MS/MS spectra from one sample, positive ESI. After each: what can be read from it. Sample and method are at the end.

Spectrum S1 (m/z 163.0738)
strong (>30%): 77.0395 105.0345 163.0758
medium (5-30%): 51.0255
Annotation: The ion is C10H11O2+. (p = 1.00). RT = 58 s.
Peaks: 163.0758 C10H11O2+ (precursor); 105.0345 C7H5O+ loss of C3H6O; 77.0395 C6H5+ loss of C4H6O2
Structure candidates, most likely first: Allyl benzoate, C=CCOC(=O)c1ccccc1 as [M+H]+ (32%); Benzoylacetone, CC(=O)CC(=O)c1ccccc1 as [M+H]+ (7%); cyclopropyl benzoate, O=C(OC1CC1)c1ccccc1 as [M+H]+ (4%); 3-hydroxypropyl benzoate, O=C(OCCCO)c1ccccc1 as [M+H-H2O]+ (3%); 2-hydroxypropyl benzoate, CC(O)COC(=O)c1ccccc1 as [M+H-H2O]+ (3%); other (51%)

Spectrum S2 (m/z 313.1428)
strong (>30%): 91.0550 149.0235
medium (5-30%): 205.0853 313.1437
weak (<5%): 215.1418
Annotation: The ion is C19H21O4+. (p = 1.00). RT = 66 s.
Peaks: 313.1437 C19H21O4+ (precursor); 215.1418 C15H19O+ loss of C4H2O3; 205.0853 C12H13O3+; 149.0235 C8H5O3+; 91.0550 C7H7+

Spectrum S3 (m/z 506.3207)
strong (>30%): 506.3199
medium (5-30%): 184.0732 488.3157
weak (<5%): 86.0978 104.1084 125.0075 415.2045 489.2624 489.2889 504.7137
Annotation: Fragments are those of a lysophosphatidylcholine. Mass fits LPC 17:2, C25H48NO7P, as [M+H]+. RT = 72 s.
Peaks: 506.3199 C25H49NO7P+ (precursor); 488.3157 C25H47NO6P+ loss of H2O; 184.0732 C5H15NO4P+

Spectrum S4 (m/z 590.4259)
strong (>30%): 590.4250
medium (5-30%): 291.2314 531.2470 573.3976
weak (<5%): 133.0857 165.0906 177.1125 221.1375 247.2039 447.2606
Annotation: Ion C31H60NO9+, likely [M+NH4]+ of C31H56O9; structure open. (p = 0.93). RT = 85 s.
Peaks: 590.4250 C31H60NO9+ (precursor); 573.3976 C31H57O9+ loss of NH3; 447.2606 C22H39O9+; 291.2314 C19H31O2+; 165.0906 C10H13O2+
Structure candidates for C31H56O9 [M+NH4]+, most likely first: CCCCCCCCCc1ccc(OCCOCCOCCOCCOCCOCCOCCOCCO)cc1 (43%); CCCCCCC(C)(C)c1ccc(OCCOCCOCCOCCOCCOCCOCCOCCO)cc1 (11%); CCCCC(CCCC)c1ccc(OCCOCCOCCOCCOCCOCCOCCOCCO)cc1 (4%); CCC(C)CCC(CC)c1ccc(OCCOCCOCCOCCOCCOCCOCCOCCO)cc1 (4%); other (38%)

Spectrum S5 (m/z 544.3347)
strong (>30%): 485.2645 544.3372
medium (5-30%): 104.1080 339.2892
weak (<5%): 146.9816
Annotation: Ion C26H52NNaO7P+, likely [M+Na]+ of C26H52NO7P; structure open. (p = 0.94). RT = 110 s.
Peaks: 544.3372 C26H52NNaO7P+ (precursor); 485.2645 C23H43NaO7P+ loss of C3H9N; 146.9816 C2H5NaO4P+; 104.1080 C5H14NO+

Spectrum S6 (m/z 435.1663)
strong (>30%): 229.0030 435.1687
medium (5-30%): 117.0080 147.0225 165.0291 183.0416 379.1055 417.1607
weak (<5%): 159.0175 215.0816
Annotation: Ion C19H33O7P2+, likely [M+H]+ of C19H32O7P2; structure open. (p = 0.93). RT = 117 s.
Peaks: 435.1687 C19H33O7P2+ (precursor); 417.1607 C19H31O6P2+ loss of H2O; 379.1055 C15H25O7P2+ loss of C4H8; 229.0030 C5H11O6P2+
Structure candidates for C19H32O7P2 [M+H]+, most likely first: CC(C)(C)c1ccc(OP2OCC(CO)(COP(O)O)CO2)c(C(C)(C)C)c1 (in silico) (20%); other (80%)

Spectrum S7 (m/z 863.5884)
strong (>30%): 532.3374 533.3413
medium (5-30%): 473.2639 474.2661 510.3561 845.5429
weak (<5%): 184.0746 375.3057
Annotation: No annotation. RT = 123 s

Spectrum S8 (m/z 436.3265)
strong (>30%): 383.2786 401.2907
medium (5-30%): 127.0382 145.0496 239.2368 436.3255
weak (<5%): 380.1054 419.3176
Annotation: Ion C22H46NO7+, likely [M+NH4]+ of C22H42O7; structure open. (p = 0.97). RT = 127 s.
Peaks: 436.3255 C22H46NO7+ (precursor); 401.2907 C22H41O6+ loss of H2O + NH3; 383.2786 C22H39O5+ loss of 2 H2O + NH3; 239.2368 C16H31O+; 145.0496 C6H9O4+; 127.0382 C6H7O3+
Structure candidates for C22H42O7 [M+NH4]+, most likely first: CCCCCCCCCCCCCCCC(=O)OCC1OC(O)C(O)C(O)C1O (14%); other (86%)

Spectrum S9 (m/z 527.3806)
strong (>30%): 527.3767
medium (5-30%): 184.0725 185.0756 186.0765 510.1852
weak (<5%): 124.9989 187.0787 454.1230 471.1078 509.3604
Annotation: No annotation. RT = 135 s

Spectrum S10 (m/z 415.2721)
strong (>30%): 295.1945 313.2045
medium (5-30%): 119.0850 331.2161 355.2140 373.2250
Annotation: No annotation. RT = 137 s

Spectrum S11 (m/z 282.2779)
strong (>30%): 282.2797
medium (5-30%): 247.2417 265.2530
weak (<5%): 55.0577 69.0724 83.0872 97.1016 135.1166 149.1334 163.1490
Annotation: Ion C18H36NO+, likely [M+H]+ of C18H35NO; structure open. (p = 0.90). RT = 166 s.
Peaks: 282.2797 C18H36NO+ (precursor); 265.2530 C18H33O+ loss of NH3; 247.2417 C18H31+ loss of H2O + NH3; 149.1334 C11H17+; 135.1166 C10H15+; 97.1016 C7H13+

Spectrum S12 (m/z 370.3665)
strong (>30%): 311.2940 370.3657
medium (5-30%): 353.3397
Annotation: The ion is C23H48NO2+. (p = 1.00). RT = 196 s.
Peaks: 370.3657 C23H48NO2+ (precursor); 353.3397 C23H45O2+ loss of NH3; 311.2940 C20H39O2+ loss of C3H9N

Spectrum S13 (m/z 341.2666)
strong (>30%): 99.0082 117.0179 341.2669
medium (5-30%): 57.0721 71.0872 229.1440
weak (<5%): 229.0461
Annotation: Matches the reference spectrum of 2-Butenedioic acid (2Z)-, dioctyl ester. Formula C20H36O4, ion [M+H]+, structure CCCCCCCCOC(=O)C=CC(=O)OCCCCCCCC. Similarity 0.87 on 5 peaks. RT = 209 s.
Peaks: 341.2669 C20H37O4+ (precursor); 229.1440 C12H21O4+; 117.0179 C4H5O4+; 99.0082 C4H3O3+

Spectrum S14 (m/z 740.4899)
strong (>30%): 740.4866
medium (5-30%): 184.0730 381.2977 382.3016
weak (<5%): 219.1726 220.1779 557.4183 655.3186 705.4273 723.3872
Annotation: Unassigned. RT = 220 s

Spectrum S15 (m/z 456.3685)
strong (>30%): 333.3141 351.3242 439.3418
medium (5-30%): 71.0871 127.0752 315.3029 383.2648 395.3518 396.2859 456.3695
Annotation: Ion C26H50NO5+, likely [M+NH4]+ of C26H46O5; structure open. (p = 0.96). RT = 245 s.
Peaks: 456.3695 C26H50NO5+ (precursor); 439.3418 C26H47O5+ loss of NH3; 396.2859 C23H40O5+•; 395.3518 C25H47O3+ loss of CH3NO2; 351.3242 C23H43O2+; 333.3141 C23H41O+; 315.3029 C23H39+; 127.0752 C7H11O2+
Structure candidates for C26H46O5 [M+NH4]+, most likely first: CCCCCCCCCCCCCCCCCC=C1CC(CO)(COC(C)=O)OC1=O (46%); other (54%)

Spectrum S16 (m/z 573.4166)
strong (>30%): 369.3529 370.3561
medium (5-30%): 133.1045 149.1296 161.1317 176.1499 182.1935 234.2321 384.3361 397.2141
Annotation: Unknown. RT = 248 s

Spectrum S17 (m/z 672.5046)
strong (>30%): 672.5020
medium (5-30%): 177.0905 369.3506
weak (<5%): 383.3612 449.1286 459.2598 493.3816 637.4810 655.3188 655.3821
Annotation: No confident match or formula. RT = 252 s

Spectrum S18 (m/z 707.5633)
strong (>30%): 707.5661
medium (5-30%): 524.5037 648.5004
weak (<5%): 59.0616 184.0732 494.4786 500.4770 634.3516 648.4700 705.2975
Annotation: Unassigned. RT = 319 s

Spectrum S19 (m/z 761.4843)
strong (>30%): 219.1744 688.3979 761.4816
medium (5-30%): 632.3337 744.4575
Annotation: No confident match or formula. RT = 321 s

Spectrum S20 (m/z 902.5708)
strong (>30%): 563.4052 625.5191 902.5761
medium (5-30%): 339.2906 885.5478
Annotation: Lipid: PI 38:5 (C47H81O13P, [M+NH4]+). Only the total of carbons and double bonds is known. RT = 325 s.
Peaks: 902.5761 C47H85NO13P+ (precursor); 885.5478 C47H82O13P+ loss of NH3; 563.4052 C30H60O7P+; 339.2906 C21H39O3+

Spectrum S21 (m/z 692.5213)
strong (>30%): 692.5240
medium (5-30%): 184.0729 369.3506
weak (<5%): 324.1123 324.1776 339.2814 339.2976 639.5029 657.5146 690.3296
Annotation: PC 29:0, C37H74NO8P, [M+H]+; phosphatidylcholine by its class-specific fragments. RT = 339 s.
Peaks: 692.5240 C37H75NO8P+ (precursor); 639.5029 C37H70NO5P+•; 369.3506 C27H45+; 184.0729 C5H15NO4P+

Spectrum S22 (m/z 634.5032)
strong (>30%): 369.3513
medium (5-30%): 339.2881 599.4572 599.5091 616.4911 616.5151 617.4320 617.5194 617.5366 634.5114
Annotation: The ion is C38H68NO6+. (p = 0.90). RT = 369 s.
Peaks: 634.5114 C38H68NO6+ (precursor); 616.4911 C38H66NO5+ loss of H2O; 369.3513 C27H45+; 339.2881 C21H39O3+

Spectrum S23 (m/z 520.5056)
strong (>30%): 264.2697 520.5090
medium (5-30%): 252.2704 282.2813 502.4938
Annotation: The ion is C34H66NO2+. Class: Sphingolipids. (p = 1.00). RT = 412 s.
Peaks: 520.5090 C34H66NO2+ (precursor); 264.2697 C18H34N+

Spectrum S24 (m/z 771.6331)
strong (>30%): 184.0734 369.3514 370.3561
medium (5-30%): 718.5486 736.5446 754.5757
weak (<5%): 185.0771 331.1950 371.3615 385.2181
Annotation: sphingomyelin; SM 39:2;O2; C44H87N2O6P; [M+H]+. RT = 413 s.
Peaks: 369.3514 C27H45+; 184.0734 C5H15NO4P+

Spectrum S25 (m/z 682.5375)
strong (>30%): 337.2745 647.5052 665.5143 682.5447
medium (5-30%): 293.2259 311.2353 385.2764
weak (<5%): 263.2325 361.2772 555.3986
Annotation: Lipid: DG 40:8 (C43H68O5, [M+NH4]+). Sum composition; the individual chains are not resolved. RT = 431 s.
Peaks: 682.5447 C43H72NO5+ (precursor); 665.5143 C43H69O5+ loss of NH3; 647.5052 C43H67O4+ loss of H2O + NH3; 337.2745 C21H37O3+; 311.2353 C22H31O+; 293.2259 C22H29+

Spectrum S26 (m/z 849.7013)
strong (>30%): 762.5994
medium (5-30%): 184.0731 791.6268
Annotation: The ion is C47H98N2O8P+. (p = 0.96). RT = 437 s.
Peaks: 791.6268 C43H88N2O8P+ loss of C4H10; 762.5994 C42H85NO8P+ loss of C5H13N; 184.0731 C5H15NO4P+

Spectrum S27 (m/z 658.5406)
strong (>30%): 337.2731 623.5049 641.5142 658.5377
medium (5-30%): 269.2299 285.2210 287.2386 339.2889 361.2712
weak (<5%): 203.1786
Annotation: DG 18:2_20:4, C41H68O5, [M+NH4]+; diacylglycerol by its class-specific fragments. Double-bond positions are not determined. RT = 438 s.
Peaks: 658.5377 C41H72NO5+ (precursor); 641.5142 C41H69O5+ loss of NH3; 623.5049 C41H67O4+ loss of H2O + NH3; 339.2889 C21H39O3+; 337.2731 C21H37O3+; 287.2386 C20H31O+; 285.2210 C20H29O+; 203.1786 C15H23+

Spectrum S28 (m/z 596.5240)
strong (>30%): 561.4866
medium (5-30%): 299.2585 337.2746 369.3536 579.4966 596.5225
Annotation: Best ion formula, uncertain: C36H70NO5+. RT = 446 s.
Peaks: 596.5225 C36H70NO5+ (precursor); 579.4966 C36H67O5+ loss of NH3; 561.4866 C36H65O4+ loss of H2O + NH3; 337.2746 C21H37O3+; 299.2585 C18H35O3+

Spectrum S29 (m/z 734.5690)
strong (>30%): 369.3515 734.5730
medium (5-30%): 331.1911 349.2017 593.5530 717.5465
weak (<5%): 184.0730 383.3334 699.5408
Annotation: Ion C40H81NO8P+; neutral C40H80NO8P, RDBE 2; structure open. RT = 452 s.
Peaks: 734.5730 C40H81NO8P+ (precursor); 717.5465 C40H78O8P+ loss of NH3; 593.5530 C38H73O4+; 383.3334 C27H43O+; 369.3515 C27H45+; 349.2017 C20H29O5+; 331.1911 C20H27O4+; 184.0730 C5H15NO4P+

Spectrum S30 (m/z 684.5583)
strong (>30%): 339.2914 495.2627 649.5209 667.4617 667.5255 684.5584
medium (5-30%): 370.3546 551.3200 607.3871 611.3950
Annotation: Head-group and chain ions give diacylglycerol: DG 18:1_22:6, C43H70O5, [M+NH4]+. RT = 459 s.
Peaks: 684.5584 C43H74NO5+ (precursor); 649.5209 C43H69O4+ loss of H2O + NH3; 339.2914 C21H39O3+

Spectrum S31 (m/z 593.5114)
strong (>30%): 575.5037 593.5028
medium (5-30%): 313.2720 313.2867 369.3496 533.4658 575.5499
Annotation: Ion C37H69O5+, likely [M+H]+ of C37H68O5; structure open. (p = 0.96). RT = 461 s.
Peaks: 575.5037 C37H67O4+ loss of H2O; 313.2720 C19H37O3+

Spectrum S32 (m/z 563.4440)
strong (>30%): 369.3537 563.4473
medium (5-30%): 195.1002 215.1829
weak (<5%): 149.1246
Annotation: The ion is C38H59O3+. This ion alone may not settle the call. (p = 0.96). RT = 464 s.
Peaks: 563.4473 C38H59O3+ (precursor); 369.3537 C27H45+

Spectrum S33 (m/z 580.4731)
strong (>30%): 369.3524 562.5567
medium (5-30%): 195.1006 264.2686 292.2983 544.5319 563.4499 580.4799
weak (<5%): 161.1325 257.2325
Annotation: The ion is C38H62NO3+. (p = 1.00). RT = 464 s.
Peaks: 369.3524 C27H45+; 292.2983 C20H38N+; 264.2686 C18H34N+; 195.1006 C11H15O3+; 161.1325 C12H17+

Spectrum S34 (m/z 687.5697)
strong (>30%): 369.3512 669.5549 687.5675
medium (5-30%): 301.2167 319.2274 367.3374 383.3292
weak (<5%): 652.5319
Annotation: Ion C47H75O3+, likely [M+H]+ of C47H74O3; structure open. Class: Steroids and steroid derivatives. (p = 0.90). RT = 464 s.
Peaks: 687.5675 C47H75O3+ (precursor); 383.3292 C27H43O+; 369.3512 C27H45+; 367.3374 C27H43+; 319.2274 C20H31O3+; 301.2167 C20H29O2+

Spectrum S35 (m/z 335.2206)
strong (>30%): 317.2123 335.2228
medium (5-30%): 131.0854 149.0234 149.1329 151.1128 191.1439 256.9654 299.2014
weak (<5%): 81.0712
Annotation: The ion is C20H31O4+. (p = 1.00). RT = 470 s.
Peaks: 335.2228 C20H31O4+ (precursor); 317.2123 C20H29O3+ loss of H2O; 299.2014 C20H27O2+ loss of 2 H2O; 191.1439 C13H19O+; 151.1128 C10H15O+; 149.1329 C11H17+; 149.0234 C8H5O3+; 131.0854 C10H11+
Structure candidates, most likely first: prostaglandin J2, CCCCCC(O)C=CC1=C(C=CCCCCC(=O)O)CCC1=O as [M+H]+ (10%); Prostaglandin H2, CCCCCC(O)C=CC1C2CC(OO2)C1CC=CCCCC(=O)O as [M+H-H2O]+ (5%); other (85%)

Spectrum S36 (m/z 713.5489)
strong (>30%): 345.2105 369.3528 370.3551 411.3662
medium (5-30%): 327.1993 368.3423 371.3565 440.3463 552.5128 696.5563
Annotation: No confident match or formula. RT = 475 s

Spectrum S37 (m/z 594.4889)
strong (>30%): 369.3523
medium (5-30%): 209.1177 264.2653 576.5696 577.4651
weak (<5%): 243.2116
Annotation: Ion C39H64NO3+, likely [M+NH4]+ of C39H60O3; structure open. (p = 0.96). RT = 477 s.
Peaks: 577.4651 C39H61O3+ loss of NH3; 369.3523 C27H45+; 243.2116 C18H27+; 209.1177 C12H17O3+
Structure candidates for C39H60O3 [M+NH4]+, most likely first: CC(C)CCCC(C)C1CCC2C3CC=C4CC(OC(=O)CCCCCOc5ccccc5)CCC4(C)C3CCC12C (21%); CCCCCOc1ccc(C(=O)OC2CCC3(C)C(=CCC4C3CCC3(C)C(C(C)CCCC(C)C)CCC43)C2)cc1 (19%); CCCCCCCCC1CCC2C3CC=C4CC(OC(=O)Oc5ccc(CCCCC)cc5)CCC4(C)C3CCC12C (14%); other (46%)

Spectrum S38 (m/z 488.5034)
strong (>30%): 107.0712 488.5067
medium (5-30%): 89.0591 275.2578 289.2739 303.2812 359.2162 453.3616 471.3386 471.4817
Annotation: Ion C30H66NO3+, likely [M+NH4]+ of C30H62O3; structure open. (p = 0.92). RT = 487 s.
Peaks: 488.5067 C30H66NO3+ (precursor); 289.2739 C17H37O3+; 275.2578 C16H35O3+; 107.0712 C4H11O3+
Structure candidates for C30H62O3 [M+NH4]+, most likely first: 1-[2-(2-tridecoxyethoxy)ethoxy]tridecane, CCCCCCCCCCCCCOCCOCCOCCCCCCCCCCCCC (22%); 1-[2-(2-dodecoxyethoxy)ethoxy]tetradecane, CCCCCCCCCCCCCCOCCOCCOCCCCCCCCCCCC (9%); CCCCCCCCCCCCCCCCCCCCCCCCCCOCCOCCO (in silico) (4%); other (65%)

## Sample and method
Sample: run type: pooled QC; method: reversed phase LC-QTOF
Dataset: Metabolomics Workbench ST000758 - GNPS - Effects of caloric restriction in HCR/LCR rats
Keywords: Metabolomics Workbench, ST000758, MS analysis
